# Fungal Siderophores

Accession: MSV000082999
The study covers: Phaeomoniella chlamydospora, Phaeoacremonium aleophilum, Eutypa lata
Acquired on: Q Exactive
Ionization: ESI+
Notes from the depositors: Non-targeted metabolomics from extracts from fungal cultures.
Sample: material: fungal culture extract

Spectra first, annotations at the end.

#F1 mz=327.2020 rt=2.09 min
strong (>30%): 89.0599 [C4H9O2+] 133.0861
medium (5-30%): 177.1124 327.2022 [precursor]
weak (<5%): 87.0443 107.0706 221.1387 239.1495 283.1748
#F2 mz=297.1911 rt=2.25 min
strong (>30%): 89.0599 [C4H9O2+] 133.0861
medium (5-30%): 59.0497 [C3H7O+] 87.0443 [C4H7O2+] 177.1126 195.1232 [C8H19O5+] 232.9287 250.9387 297.1908 [precursor]
weak (<5%): 84.9599 103.0754 [C5H11O2+] 107.0705 [C4H11O3+] 147.1018 [C7H15O3+] 176.9386 191.1282 [C9H19O4+] 204.9334 214.9184 222.9450
#F3 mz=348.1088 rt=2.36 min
strong (>30%): 151.0393 [C8H7O3+] 348.1086 [precursor]
medium (5-30%): 93.0337 [C6H5O+] 114.0552 [C5H8NO2+] 193.0499 [C10H9O4+] 235.0603 [C12H11O5+] 302.1024 [C16H16NO5+ (CH2O2 lost)] 330.0977 [C17H16NO6+ (H2O lost)]
weak (<5%): 68.0499 110.0601 121.0286 [C7H5O2+] 136.0394 178.0502 182.0452 [C8H8NO4+] 217.0498 224.0561 [C10H10NO5+] 259.0600 284.0910

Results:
F1 (327.2020): Composition C14H31O8+; not identified further. Likely class: Organooxygen compounds. (p = 1.00)
F2 (297.1911): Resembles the [M+H]+ spectrum of Tetraethyleneglycol monobutyl ether (CCCCOCCOCCOCCOCCO, m/z 251.1853); the precursor differs by +CH2O2. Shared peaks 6, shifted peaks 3. Likely C13H28O7, observed as [M+H]+. The scaffold is a hypothesis.
F3 (348.1088): Likely formula C17H17NO7 ([M+H]+, ion C17H18NO7+). (p = 0.96)
